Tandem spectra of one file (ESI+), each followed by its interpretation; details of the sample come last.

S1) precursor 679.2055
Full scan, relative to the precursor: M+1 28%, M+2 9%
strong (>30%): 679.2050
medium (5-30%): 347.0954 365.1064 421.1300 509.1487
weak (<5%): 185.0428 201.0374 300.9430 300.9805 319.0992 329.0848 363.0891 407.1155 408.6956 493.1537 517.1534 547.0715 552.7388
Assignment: Likely formula C26H40O19 ([M+Na]+, ion C26H40NaO19+). Observed at 296 s. Collision energy 40.
Fragment ions: m/z 679.2050 C26H40NaO19+ precursor | m/z 517.1534 C20H30NaO14+ (loss of C6H10O5) | m/z 509.1487 C18H30NaO15+ (loss of C8H10O4) | m/z 493.1537 C18H30NaO14+ (loss of C8H10O5) | m/z 407.1155 C14H24NaO12+ | m/z 365.1064 C12H22NaO11+ | m/z 347.0954 C12H20NaO10+ | m/z 329.0848 C12H18NaO9+ | m/z 300.9805 C8H6NaO11+ | m/z 201.0374 C6H10NaO6+ | m/z 185.0428 C6H10NaO5+

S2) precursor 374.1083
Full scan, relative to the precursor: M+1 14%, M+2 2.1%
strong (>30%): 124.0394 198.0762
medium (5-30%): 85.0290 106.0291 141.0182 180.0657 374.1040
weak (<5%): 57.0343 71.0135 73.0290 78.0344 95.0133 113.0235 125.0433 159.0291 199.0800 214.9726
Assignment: The ion is C15H20NO10+. Class: Organooxygen compounds. Observed at 298 s. Collision energy 40.
Fragment ions: m/z 198.0762 C9H12NO4+ (loss of C6H8O6) | m/z 180.0657 C9H10NO3+ (loss of C6H10O7) | m/z 141.0182 C6H5O4+ | m/z 124.0394 C6H6NO2+ | m/z 113.0235 C5H5O3+ | m/z 106.0291 C6H4NO+ | m/z 85.0290 C4H5O2+

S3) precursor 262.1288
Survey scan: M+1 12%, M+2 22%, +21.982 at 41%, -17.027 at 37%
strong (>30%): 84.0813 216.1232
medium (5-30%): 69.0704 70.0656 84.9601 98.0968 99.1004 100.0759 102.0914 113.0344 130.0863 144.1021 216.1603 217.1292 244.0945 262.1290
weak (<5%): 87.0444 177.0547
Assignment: Likely formula C11H19NO6 ([M+H]+, ion C11H20NO6+). Class: Carboxylic acids and derivatives. Observed at 303 s. Collision energy 40.
Fragment ions: m/z 262.1290 C11H20NO6+ precursor | m/z 244.0945 C11H16O6+• | m/z 216.1232 C10H18NO4+ (loss of CH2O2) | m/z 177.0547 C10H9O3+ (loss of CH11NO3) | m/z 144.1021 C7H14NO2+ (loss of C4H6O4) | m/z 130.0863 C6H12NO2+ (loss of C5H8O4) | m/z 102.0914 C5H12NO+ (loss of C6H8O5) | m/z 100.0759 C5H10NO+ (loss of C6H10O5) | m/z 98.0968 C6H12N+ (loss of C5H8O6) | m/z 87.0444 C4H7O2+ (loss of C7H13NO4) | m/z 84.0813 C5H10N+ (loss of C6H10O6) | m/z 70.0656 C4H8N+ (loss of C7H12O6) | m/z 69.0704 C5H9+ (loss of C6H11NO6)

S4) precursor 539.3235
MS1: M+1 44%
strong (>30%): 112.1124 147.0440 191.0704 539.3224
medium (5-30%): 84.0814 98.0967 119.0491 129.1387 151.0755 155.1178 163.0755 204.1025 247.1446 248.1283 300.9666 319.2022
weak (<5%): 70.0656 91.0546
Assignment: Likely formula C30H42N4O5 ([M+H]+, ion C30H43N4O5+). Observed at 304 s. Collision energy 40.
Possible structures for C30H42N4O5 [M+H]+ (probability): 0.13 COc1ccc(C=CC(=O)N2CCCCNCCCNC(c3ccc(O)cc3)CC(=O)NCCC2)cc1OC (in silico) | 0.87 none of these
Fragment ions: m/z 539.3224 C30H43N4O5+ precursor | m/z 319.2022 C18H27N2O3+ | m/z 248.1283 C14H18NO3+ | m/z 247.1446 C14H19N2O2+ | m/z 204.1025 C12H14NO2+ | m/z 191.0704 C11H11O3+ | m/z 163.0755 C10H11O2+ | m/z 155.1178 C8H15N2O+ | m/z 151.0755 C9H11O2+ | m/z 147.0440 C9H7O2+ | m/z 129.1387 C7H17N2+ | m/z 119.0491 C8H7O+ | m/z 112.1124 C7H14N+ | m/z 98.0967 C6H12N+ | m/z 91.0546 C7H7+ | m/z 84.0814 C5H10N+ | m/z 70.0656 C4H8N+

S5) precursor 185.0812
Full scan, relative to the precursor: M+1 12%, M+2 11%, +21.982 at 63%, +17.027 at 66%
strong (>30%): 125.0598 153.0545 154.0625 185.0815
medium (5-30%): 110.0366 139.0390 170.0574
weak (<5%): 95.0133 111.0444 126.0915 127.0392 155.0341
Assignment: Putatively 3,4,5-Trimethoxyphenol (C9H12O4, [M+H]+): COc1cc(O)cc(OC)c1OC. Observed at 307 s. Collision energy 40.
Fragment ions: m/z 185.0815 C9H13O4+ precursor | m/z 155.0341 C7H7O4+ (loss of C2H6) | m/z 154.0625 C8H10O3+• | m/z 153.0545 C8H9O3+ (loss of CH4O) | m/z 139.0390 C7H7O3+ (loss of C2H6O) | m/z 127.0392 C6H7O3+ (loss of C3H6O) | m/z 125.0598 C7H9O2+ (loss of C2H4O2) | m/z 111.0444 C6H7O2+ (loss of C3H6O2) | m/z 110.0366 C6H6O2+• | m/z 95.0133 C5H3O2+ (loss of C4H10O2)

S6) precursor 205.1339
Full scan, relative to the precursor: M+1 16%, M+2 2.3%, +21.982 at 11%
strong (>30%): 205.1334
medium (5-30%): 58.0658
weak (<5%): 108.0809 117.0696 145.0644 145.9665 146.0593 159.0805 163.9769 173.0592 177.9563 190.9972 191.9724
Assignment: Likely formula C12H16N2O ([M+H]+, ion C12H17N2O+). Observed at 307 s. Collision energy 40.
Possible structures for C12H16N2O [M+H]+ (probability): 0.49 N-Methylcytisine, CN1CC2CC(C1)c1cccc(=O)n1C2 | 0.51 none of these
Fragment ions: m/z 205.1334 C12H17N2O+ precursor | m/z 145.0644 C10H9O+ (loss of C2H8N2) | m/z 58.0658 C3H8N+ (loss of C9H9NO)

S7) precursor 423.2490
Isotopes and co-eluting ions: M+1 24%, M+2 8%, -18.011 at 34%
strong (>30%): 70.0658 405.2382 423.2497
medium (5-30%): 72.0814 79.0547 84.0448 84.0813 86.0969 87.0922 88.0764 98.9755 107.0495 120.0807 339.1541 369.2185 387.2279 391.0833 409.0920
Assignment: The ion is best explained as C22H35N2O6+. Observed at 309 s. Collision energy 40.
Fragment ions: m/z 423.2497 C22H35N2O6+ precursor | m/z 405.2382 C22H33N2O5+ (loss of H2O) | m/z 387.2279 C22H31N2O4+ (loss of 2 H2O) | m/z 369.2185 C22H29N2O3+ (loss of 3 H2O) | m/z 120.0807 C8H10N+ | m/z 107.0495 C7H7O+ | m/z 88.0764 C4H10NO+ | m/z 87.0922 C4H11N2+ | m/z 86.0969 C5H12N+ | m/z 84.0813 C5H10N+ | m/z 84.0448 C4H6NO+ | m/z 79.0547 C6H7+ | m/z 72.0814 C4H10N+ | m/z 70.0658 C4H8N+

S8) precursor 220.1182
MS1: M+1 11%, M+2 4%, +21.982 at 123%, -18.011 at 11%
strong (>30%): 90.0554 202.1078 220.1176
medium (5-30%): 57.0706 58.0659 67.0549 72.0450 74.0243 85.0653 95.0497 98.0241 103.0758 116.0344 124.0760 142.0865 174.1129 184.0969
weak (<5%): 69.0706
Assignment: Neutral formula C9H17NO5 ([M+H]+); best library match pantothenic acid, SMILES CC(C)(CO)C(O)C(=O)NCCC(=O)O. Observed at 311 s. Collision energy 40.
Fragment ions: m/z 220.1176 C9H18NO5+ precursor | m/z 202.1078 C9H16NO4+ (loss of H2O) | m/z 184.0969 C9H14NO3+ (loss of 2 H2O) | m/z 174.1129 C8H16NO3+ (loss of CH2O2) | m/z 142.0865 C7H12NO2+ (loss of C2H6O3) | m/z 124.0760 C7H10NO+ (loss of C2H8O4) | m/z 116.0344 C4H6NO3+ (*C(=O)NCCC(=O)O) | m/z 103.0758 C5H11O2+ (*C(O)C(C)(C)CO) | m/z 98.0241 C4H4NO2+ (loss of C5H14O3) | m/z 95.0497 C6H7O+ (loss of C3H11NO4) | m/z 90.0554 C3H8NO2+ (loss of C6H10O3) | m/z 85.0653 C5H9O+ (loss of C4H9NO4) | m/z 72.0450 C3H6NO+ (loss of C6H12O4) | m/z 69.0706 C5H9+ (loss of C4H9NO5) | m/z 67.0549 C5H7+ (loss of C4H11NO5) | m/z 57.0706 C4H9+ (loss of C5H9NO5)

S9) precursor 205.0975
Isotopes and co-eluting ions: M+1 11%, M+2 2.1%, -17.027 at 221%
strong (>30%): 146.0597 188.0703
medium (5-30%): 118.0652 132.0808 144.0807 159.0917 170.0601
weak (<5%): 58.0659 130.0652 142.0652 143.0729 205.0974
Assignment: The ion is C11H13N2O2+. Class: Indoles and derivatives. Observed at 311 s. Collision energy 40.
Fragment ions: m/z 205.0974 C11H13N2O2+ precursor | m/z 188.0703 C11H10NO2+ (loss of NH3) | m/z 170.0601 C11H8NO+ (loss of H2O + NH3) | m/z 159.0917 C10H11N2+ (loss of CH2O2) | m/z 146.0597 C9H8NO+ (loss of C2H5NO) | m/z 144.0807 C10H10N+ (loss of CH3NO2) | m/z 132.0808 C9H10N+ (loss of C2H3NO2) | m/z 118.0652 C8H8N+ (loss of C3H5NO2) | m/z 58.0659 C3H8N+ (loss of C8H5NO2)

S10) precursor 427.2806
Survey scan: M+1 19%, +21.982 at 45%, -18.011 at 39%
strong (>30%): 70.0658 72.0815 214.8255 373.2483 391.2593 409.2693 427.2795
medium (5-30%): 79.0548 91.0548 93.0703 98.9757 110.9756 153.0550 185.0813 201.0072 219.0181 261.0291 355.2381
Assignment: Tentative composition C22H39N2O6+. Observed at 312 s. Collision energy 40.
Fragment ions: m/z 427.2795 C22H39N2O6+ precursor | m/z 409.2693 C22H37N2O5+ (loss of H2O) | m/z 391.2593 C22H35N2O4+ (loss of 2 H2O) | m/z 373.2483 C22H33N2O3+ (loss of 3 H2O) | m/z 355.2381 C22H31N2O2+ (loss of H8O4) | m/z 185.0813 C9H13O4+ | m/z 153.0550 C8H9O3+ | m/z 93.0703 C7H9+ | m/z 91.0548 C7H7+ | m/z 79.0548 C6H7+ | m/z 72.0815 C4H10N+ | m/z 70.0658 C4H8N+

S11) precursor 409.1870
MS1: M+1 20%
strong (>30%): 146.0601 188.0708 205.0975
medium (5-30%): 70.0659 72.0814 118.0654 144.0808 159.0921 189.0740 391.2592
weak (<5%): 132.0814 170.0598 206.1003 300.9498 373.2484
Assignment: The ion is C22H25N4O4+. Class: Indoles and derivatives. Observed at 314 s. Collision energy 40.
Fragment ions: m/z 205.0975 C11H13N2O2+ | m/z 188.0708 C11H10NO2+ | m/z 159.0921 C10H11N2+ | m/z 146.0601 C9H8NO+ | m/z 144.0808 C10H10N+ | m/z 132.0814 C9H10N+ | m/z 118.0654 C8H8N+ | m/z 72.0814 C4H10N+ | m/z 70.0659 C4H8N+

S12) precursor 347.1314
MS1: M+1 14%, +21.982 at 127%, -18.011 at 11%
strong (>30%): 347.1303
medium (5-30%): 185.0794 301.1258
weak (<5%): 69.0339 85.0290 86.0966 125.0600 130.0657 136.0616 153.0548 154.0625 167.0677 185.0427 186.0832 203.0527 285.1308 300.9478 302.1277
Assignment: Likely formula C13H24O9 ([M+Na]+, ion C13H24NaO9+). Observed at 315 s. Collision energy 40.
Fragment ions: m/z 347.1303 C13H24NaO9+ precursor | m/z 301.1258 C12H22NaO7+ (loss of CH2O2) | m/z 285.1308 C12H22NaO6+ (loss of CH2O3) | m/z 203.0527 C6H12NaO6+ (loss of C7H12O3) | m/z 185.0794 C7H14NaO4+ (loss of C6H10O5) | m/z 185.0427 C6H10NaO5+ (loss of C7H14O4) | m/z 167.0677 C7H12NaO3+ (loss of C6H12O6) | m/z 153.0548 C8H9O3+ (loss of C5H15NaO6) | m/z 125.0600 C7H9O2+ | m/z 85.0290 C4H5O2+ | m/z 69.0339 C4H5O+

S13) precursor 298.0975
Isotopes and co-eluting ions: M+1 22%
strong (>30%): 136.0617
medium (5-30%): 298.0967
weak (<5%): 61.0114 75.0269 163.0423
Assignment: C11H15N5O3S, seen as [M+H]+. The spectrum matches 5'-methylthioadenosine, CSCC1OC(n2cnc3c(N)ncnc32)C(O)C1O (MSI level 2). (5-deoxyribonucleosides). Observed at 315 s. Collision energy 40.
Fragment ions: m/z 298.0967 C11H16N5O3S+ precursor | m/z 163.0423 C6H11O3S+ (*C1OC(CSC)C(O)C1O) | m/z 136.0617 C5H6N5+ protonated adenine | m/z 75.0269 C3H7S+ | m/z 61.0114 C2H5S+

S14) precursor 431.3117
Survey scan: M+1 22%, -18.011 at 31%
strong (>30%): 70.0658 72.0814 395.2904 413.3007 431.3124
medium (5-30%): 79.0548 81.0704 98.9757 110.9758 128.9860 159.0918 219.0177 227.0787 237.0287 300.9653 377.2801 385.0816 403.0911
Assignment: Ion C22H43N2O6+; neutral C22H42N2O6, RDBE 3; structure open. Observed at 316 s. Collision energy 40.
Fragment ions: m/z 431.3124 C22H43N2O6+ precursor | m/z 413.3007 C22H41N2O5+ (loss of H2O) | m/z 395.2904 C22H39N2O4+ (loss of 2 H2O) | m/z 377.2801 C22H37N2O3+ (loss of 3 H2O) | m/z 227.0787 C10H13NO5+• | m/z 159.0918 C10H11N2+ | m/z 81.0704 C6H9+ | m/z 79.0548 C6H7+ | m/z 72.0814 C4H10N+ | m/z 70.0658 C4H8N+

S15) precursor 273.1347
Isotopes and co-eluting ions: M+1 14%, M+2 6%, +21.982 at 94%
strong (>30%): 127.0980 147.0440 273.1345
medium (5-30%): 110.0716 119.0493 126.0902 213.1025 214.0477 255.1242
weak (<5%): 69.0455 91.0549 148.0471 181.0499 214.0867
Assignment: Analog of Coumaroyl agmatine (NC(N)=NCCCCNC(=O)C=Cc1ccc(O)cc1); mass difference -4.0313, -H4. Formula C14H16N4O2, [M+H]+. The scaffold is a hypothesis. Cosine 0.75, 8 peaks. Observed at 317 s. Collision energy 40.
Fragment ions: m/z 273.1345 C14H17N4O2+ precursor | m/z 214.0867 C13H12NO2+ (loss of CH5N3) | m/z 213.1025 C13H13N2O+ (loss of CH4N2O) | m/z 147.0440 C9H7O2+ (loss of C5H10N4) | m/z 127.0980 C5H11N4+ (loss of C9H6O2) | m/z 119.0493 C8H7O+ (loss of C6H10N4O) | m/z 110.0716 C5H8N3+ (loss of C9H9NO2) | m/z 91.0549 C7H7+ (loss of C7H10N4O2)

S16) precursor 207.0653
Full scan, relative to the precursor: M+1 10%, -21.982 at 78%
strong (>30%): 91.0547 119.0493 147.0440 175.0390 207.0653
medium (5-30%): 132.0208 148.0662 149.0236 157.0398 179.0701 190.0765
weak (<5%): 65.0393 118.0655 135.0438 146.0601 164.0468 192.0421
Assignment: The ion is C11H11O4+. Class: Cinnamic acids and derivatives. Observed at 318 s. Collision energy 40.
Fragment ions: m/z 207.0653 C11H11O4+ precursor | m/z 179.0701 C10H11O3+ (loss of CO) | m/z 175.0390 C10H7O3+ (loss of CH4O) | m/z 149.0236 C8H5O3+ (loss of C3H6O) | m/z 147.0440 C9H7O2+ (loss of C2H4O2) | m/z 119.0493 C8H7O+ (loss of C3H4O3) | m/z 91.0547 C7H7+ (loss of C4H4O4)

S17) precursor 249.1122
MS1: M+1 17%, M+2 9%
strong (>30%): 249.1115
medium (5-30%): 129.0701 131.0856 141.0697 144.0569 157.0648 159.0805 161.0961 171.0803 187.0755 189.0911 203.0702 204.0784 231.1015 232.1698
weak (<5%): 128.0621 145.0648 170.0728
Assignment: The ion is C14H17O4+. Observed at 318 s. Collision energy 40.
Fragment ions: m/z 249.1115 C14H17O4+ precursor | m/z 231.1015 C14H15O3+ (loss of H2O) | m/z 204.0784 C12H12O3+• | m/z 203.0702 C12H11O3+ (loss of C2H6O) | m/z 189.0911 C12H13O2+ (loss of C2H4O2) | m/z 187.0755 C12H11O2+ (loss of C2H6O2) | m/z 171.0803 C12H11O+ (loss of C2H6O3) | m/z 170.0728 C12H10O+• | m/z 161.0961 C11H13O+ (loss of C3H4O3) | m/z 159.0805 C11H11O+ (loss of C3H6O3) | m/z 157.0648 C11H9O+ (loss of C3H8O3) | m/z 145.0648 C10H9O+ (loss of C4H8O3) | m/z 144.0569 C10H8O+• | m/z 141.0697 C11H9+ (loss of C3H8O4) | m/z 131.0856 C10H11+ (loss of C4H6O4) | m/z 129.0701 C10H9+ (loss of C4H8O4) | m/z 128.0621 C10H8+•

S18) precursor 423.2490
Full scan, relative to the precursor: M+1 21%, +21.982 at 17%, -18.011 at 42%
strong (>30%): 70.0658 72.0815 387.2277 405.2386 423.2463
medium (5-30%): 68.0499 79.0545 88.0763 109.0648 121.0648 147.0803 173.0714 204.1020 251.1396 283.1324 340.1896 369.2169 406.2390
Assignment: Tentative composition C22H35N2O6+. Observed at 320 s. Collision energy 40.
Fragment ions: m/z 423.2463 C22H35N2O6+ precursor | m/z 405.2386 C22H33N2O5+ (loss of H2O) | m/z 387.2277 C22H31N2O4+ (loss of 2 H2O) | m/z 369.2169 C22H29N2O3+ (loss of 3 H2O) | m/z 340.1896 C18H28O6+• | m/z 251.1396 C13H19N2O3+ (loss of C9H16O3) | m/z 204.1020 C12H14NO2+ | m/z 173.0714 C10H9N2O+ | m/z 147.0803 C10H11O+ | m/z 121.0648 C8H9O+ | m/z 109.0648 C7H9O+ | m/z 88.0763 C4H10NO+ | m/z 79.0545 C6H7+ | m/z 72.0815 C4H10N+ | m/z 70.0658 C4H8N+ | m/z 68.0499 C4H6N+

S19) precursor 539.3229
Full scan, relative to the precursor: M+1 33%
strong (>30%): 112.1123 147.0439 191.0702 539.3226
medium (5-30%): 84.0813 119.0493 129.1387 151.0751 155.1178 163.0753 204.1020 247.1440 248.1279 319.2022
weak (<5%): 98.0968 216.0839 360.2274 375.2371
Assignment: Likely formula C30H42N4O5 ([M+H]+, ion C30H43N4O5+). Observed at 320 s. Collision energy 40.
Possible structures for C30H42N4O5 [M+H]+ (probability): 0.13 COc1ccc(C=CC(=O)N2CCCCNCCCNC(c3ccc(O)cc3)CC(=O)NCCC2)cc1OC (in silico) | 0.87 none of these
Fragment ions: m/z 539.3226 C30H43N4O5+ precursor | m/z 319.2022 C18H27N2O3+ | m/z 248.1279 C14H18NO3+ | m/z 247.1440 C14H19N2O2+ | m/z 204.1020 C12H14NO2+ | m/z 191.0702 C11H11O3+ | m/z 163.0753 C10H11O2+ | m/z 155.1178 C8H15N2O+ | m/z 151.0751 C9H11O2+ | m/z 147.0439 C9H7O2+ | m/z 129.1387 C7H17N2+ | m/z 119.0493 C8H7O+ | m/z 112.1123 C7H14N+ | m/z 98.0968 C6H12N+ | m/z 84.0813 C5H10N+

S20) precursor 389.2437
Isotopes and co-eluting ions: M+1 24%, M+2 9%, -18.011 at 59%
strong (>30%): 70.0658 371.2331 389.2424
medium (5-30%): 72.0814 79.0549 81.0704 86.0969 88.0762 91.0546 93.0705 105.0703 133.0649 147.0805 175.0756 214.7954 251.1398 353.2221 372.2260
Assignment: Tentative composition C22H33N2O4+. Observed at 321 s. Collision energy 40.
Fragment ions: m/z 389.2424 C22H33N2O4+ precursor | m/z 371.2331 C22H31N2O3+ (loss of H2O) | m/z 353.2221 C22H29N2O2+ (loss of 2 H2O) | m/z 251.1398 C13H19N2O3+ (loss of C9H14O) | m/z 175.0756 C11H11O2+ | m/z 147.0805 C10H11O+ | m/z 133.0649 C9H9O+ | m/z 105.0703 C8H9+ | m/z 93.0705 C7H9+ | m/z 91.0546 C7H7+ | m/z 88.0762 C4H10NO+ | m/z 86.0969 C5H12N+ | m/z 81.0704 C6H9+ | m/z 79.0549 C6H7+ | m/z 72.0814 C4H10N+ | m/z 70.0658 C4H8N+

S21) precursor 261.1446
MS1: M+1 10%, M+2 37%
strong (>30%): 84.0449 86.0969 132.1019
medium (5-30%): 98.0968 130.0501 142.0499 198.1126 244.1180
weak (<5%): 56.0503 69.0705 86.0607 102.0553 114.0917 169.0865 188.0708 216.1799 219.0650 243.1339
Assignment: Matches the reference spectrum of gamma-Glutamylleucine. Formula C11H20N2O5, ion [M+H]+, structure CC(C)CC(NC(=O)CCC(N)C(=O)O)C(=O)O. A positional isomer or stereoisomer could give the same spectrum. (Carboxylic acids and derivatives). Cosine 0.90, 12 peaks. Observed at 322 s. Collision energy 40.
Fragment ions: m/z 244.1180 C11H18NO5+ (loss of NH3) | m/z 243.1339 C11H19N2O4+ (loss of H2O) | m/z 198.1126 C10H16NO3+ (loss of CH5NO2) | m/z 169.0865 C9H13O3+ (loss of C2H8N2O2) | m/z 142.0499 C6H8NO3+ (loss of C5H13NO2) | m/z 132.1019 C6H14NO2+ (loss of C5H7NO3) | m/z 130.0501 C5H8NO3+ (loss of C6H13NO2) | m/z 102.0553 C4H8NO2+ (loss of C7H13NO3) | m/z 86.0969 C5H12N+ (loss of C6H9NO5) | m/z 86.0607 C4H8NO+ (loss of C7H13NO4) | m/z 84.0449 C4H6NO+ (loss of C7H15NO4) | m/z 56.0503 C3H6N+

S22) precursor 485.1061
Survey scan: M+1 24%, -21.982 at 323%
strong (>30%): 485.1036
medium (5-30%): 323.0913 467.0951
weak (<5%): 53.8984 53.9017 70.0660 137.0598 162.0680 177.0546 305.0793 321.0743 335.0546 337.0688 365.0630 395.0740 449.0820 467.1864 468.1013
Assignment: No confident match or formula. Observed at 328 s. Collision energy 40.

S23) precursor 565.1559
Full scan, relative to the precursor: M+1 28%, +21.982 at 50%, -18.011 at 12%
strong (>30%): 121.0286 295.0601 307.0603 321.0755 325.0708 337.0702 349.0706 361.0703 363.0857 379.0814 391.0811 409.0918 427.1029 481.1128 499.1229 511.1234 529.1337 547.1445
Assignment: Isoschaftoside, C26H28O14, [M+H]+, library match (level 2). SMILES c1(C2OCC(O)C(O)C2O)c(O)c(C2OC(CO)C(O)C(O)C2O)c2oc(-c3ccc(O)cc3)cc(=O)c2c1O Could also be Schaftoside (O=c1cc(-c2ccc(O)cc2)oc2c(C3OCC(O)C(O)C3O)c(O)c(C3OC(CO)C(O)C(O)C3O)c(O)c12). Observed at 328 s. Collision energy 40.
Fragment ions: m/z 547.1445 C26H27O13+ (loss of H2O) | m/z 529.1337 C26H25O12+ (loss of 2 H2O) | m/z 511.1234 C26H23O11+ (loss of 3 H2O) | m/z 499.1229 C25H23O11+ (loss of CH6O3) | m/z 481.1128 C25H21O10+ (loss of CH8O4) | m/z 427.1029 C22H19O9+ (loss of C4H10O5) | m/z 325.0708 C18H13O6+ | m/z 321.0755 C19H13O5+ | m/z 307.0603 C18H11O5+ | m/z 295.0601 C17H11O5+ | m/z 121.0286 C7H5O2+

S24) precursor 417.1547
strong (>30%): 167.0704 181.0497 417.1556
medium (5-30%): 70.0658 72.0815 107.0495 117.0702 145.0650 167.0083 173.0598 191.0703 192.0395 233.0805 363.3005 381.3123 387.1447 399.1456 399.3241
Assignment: The ion is C22H25O8+. Class: Furanoid lignans. Observed at 329 s. Collision energy 40.
Fragment ions: m/z 417.1556 C22H25O8+ precursor | m/z 399.1456 C22H23O7+ (loss of H2O) | m/z 387.1447 C21H23O7+ (loss of CH2O) | m/z 191.0703 C11H11O3+ | m/z 181.0497 C9H9O4+ | m/z 173.0598 C11H9O2+ | m/z 167.0704 C9H11O3+ | m/z 145.0650 C10H9O+ | m/z 117.0702 C9H9+ | m/z 107.0495 C7H7O+

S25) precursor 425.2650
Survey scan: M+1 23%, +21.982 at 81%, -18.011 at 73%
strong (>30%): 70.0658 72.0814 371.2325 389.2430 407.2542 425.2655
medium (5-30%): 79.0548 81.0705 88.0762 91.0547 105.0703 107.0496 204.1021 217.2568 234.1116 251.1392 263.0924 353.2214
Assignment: The ion is C22H37N2O6+. Observed at 330 s. Collision energy 40.
Fragment ions: m/z 425.2655 C22H37N2O6+ precursor | m/z 407.2542 C22H35N2O5+ (loss of H2O) | m/z 389.2430 C22H33N2O4+ (loss of 2 H2O) | m/z 371.2325 C22H31N2O3+ (loss of 3 H2O) | m/z 353.2214 C19H31NO5+• | m/z 251.1392 C13H19N2O3+ (loss of C9H18O3) | m/z 204.1021 C12H14NO2+ | m/z 107.0496 C7H7O+ | m/z 105.0703 C8H9+ | m/z 91.0547 C7H7+ | m/z 88.0762 C4H10NO+ | m/z 81.0705 C6H9+ | m/z 79.0548 C6H7+ | m/z 72.0814 C4H10N+ | m/z 70.0658 C4H8N+

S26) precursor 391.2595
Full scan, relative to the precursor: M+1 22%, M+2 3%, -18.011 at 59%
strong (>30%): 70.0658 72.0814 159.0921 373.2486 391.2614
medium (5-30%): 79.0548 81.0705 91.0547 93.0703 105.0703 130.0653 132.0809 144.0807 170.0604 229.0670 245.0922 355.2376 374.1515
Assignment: Tentative composition C22H35N2O4+. Observed at 331 s. Collision energy 40.
Fragment ions: m/z 391.2614 C22H35N2O4+ precursor | m/z 373.2486 C22H33N2O3+ (loss of H2O) | m/z 355.2376 C22H31N2O2+ (loss of 2 H2O) | m/z 170.0604 C11H8NO+ | m/z 159.0921 C10H11N2+ | m/z 144.0807 C10H10N+ | m/z 132.0809 C9H10N+ | m/z 130.0653 C9H8N+ | m/z 105.0703 C8H9+ | m/z 93.0703 C7H9+ | m/z 91.0547 C7H7+ | m/z 81.0705 C6H9+ | m/z 79.0548 C6H7+ | m/z 72.0814 C4H10N+ | m/z 70.0658 C4H8N+

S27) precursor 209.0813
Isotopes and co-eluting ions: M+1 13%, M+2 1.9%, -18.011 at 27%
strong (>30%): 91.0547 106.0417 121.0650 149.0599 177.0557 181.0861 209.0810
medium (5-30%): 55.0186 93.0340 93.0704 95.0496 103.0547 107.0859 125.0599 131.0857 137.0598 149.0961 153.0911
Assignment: The ion is C11H13O4+. Observed at 331 s. Collision energy 40.
Fragment ions: m/z 209.0810 C11H13O4+ precursor | m/z 181.0861 C10H13O3+ (loss of CO) | m/z 177.0557 C10H9O3+ (loss of CH4O) | m/z 153.0911 C9H13O2+ (loss of C2O2) | m/z 149.0599 C9H9O2+ (loss of C2H4O2) | m/z 137.0598 C8H9O2+ (loss of C3H4O2) | m/z 131.0857 C10H11+ (loss of CH2O4) | m/z 125.0599 C7H9O2+ (loss of C4H4O2) | m/z 121.0650 C8H9O+ (loss of C3H4O3) | m/z 107.0859 C8H11+ (loss of C3H2O4) | m/z 106.0417 C7H6O+• | m/z 103.0547 C8H7+ (loss of C3H6O4) | m/z 95.0496 C6H7O+ (loss of C5H6O3) | m/z 93.0704 C7H9+ (loss of C4H4O4) | m/z 93.0340 C6H5O+ (loss of C5H8O3) | m/z 91.0547 C7H7+ (loss of C4H6O4) | m/z 55.0186 C3H3O+ (loss of C8H10O3)

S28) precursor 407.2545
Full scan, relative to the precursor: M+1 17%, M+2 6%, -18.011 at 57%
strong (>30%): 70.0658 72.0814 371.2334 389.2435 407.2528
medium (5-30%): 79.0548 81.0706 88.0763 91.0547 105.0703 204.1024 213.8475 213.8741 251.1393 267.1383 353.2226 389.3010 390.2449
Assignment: Tentative composition C22H35N2O5+. Observed at 332 s. Collision energy 40.
Fragment ions: m/z 407.2528 C22H35N2O5+ precursor | m/z 389.2435 C22H33N2O4+ (loss of H2O) | m/z 371.2334 C22H31N2O3+ (loss of 2 H2O) | m/z 353.2226 C22H29N2O2+ (loss of 3 H2O) | m/z 251.1393 C13H19N2O3+ (loss of C9H16O2) | m/z 204.1024 C12H14NO2+ | m/z 105.0703 C8H9+ | m/z 91.0547 C7H7+ | m/z 88.0763 C4H10NO+ | m/z 81.0706 C6H9+ | m/z 79.0548 C6H7+ | m/z 72.0814 C4H10N+ | m/z 70.0658 C4H8N+

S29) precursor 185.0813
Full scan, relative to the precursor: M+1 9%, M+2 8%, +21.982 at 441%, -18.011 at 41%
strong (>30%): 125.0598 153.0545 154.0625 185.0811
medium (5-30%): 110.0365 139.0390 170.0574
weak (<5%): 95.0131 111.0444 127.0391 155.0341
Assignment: [M+H]+, C9H12O4, COc1cc(O)cc(OC)c1OC, 3,4,5-Trimethoxyphenol [level 2]. Compound class: Benzenoids / Phenols. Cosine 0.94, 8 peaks. Observed at 333 s. Collision energy 40.
Fragment ions: m/z 185.0811 C9H13O4+ precursor | m/z 155.0341 C7H7O4+ (loss of C2H6) | m/z 154.0625 C8H10O3+• | m/z 153.0545 C8H9O3+ (loss of CH4O) | m/z 139.0390 C7H7O3+ (loss of C2H6O) | m/z 127.0391 C6H7O3+ (loss of C3H6O) | m/z 125.0598 C7H9O2+ (loss of C2H4O2) | m/z 111.0444 C6H7O2+ (loss of C3H6O2) | m/z 110.0365 C6H6O2+•

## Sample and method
Organism: Triticum aestivum
Instrument: Thermo Q Exactive HF-X Orbitrap
Sample: extract: 80% methanol; strain: Zhoumai 22; method: positive polarity, C18; material: grain; chromatography: Reversed phase; Thermo Hypersil GOLD C18 (100 x 2.1mm, 1.9um); cultivar: ZM22
Data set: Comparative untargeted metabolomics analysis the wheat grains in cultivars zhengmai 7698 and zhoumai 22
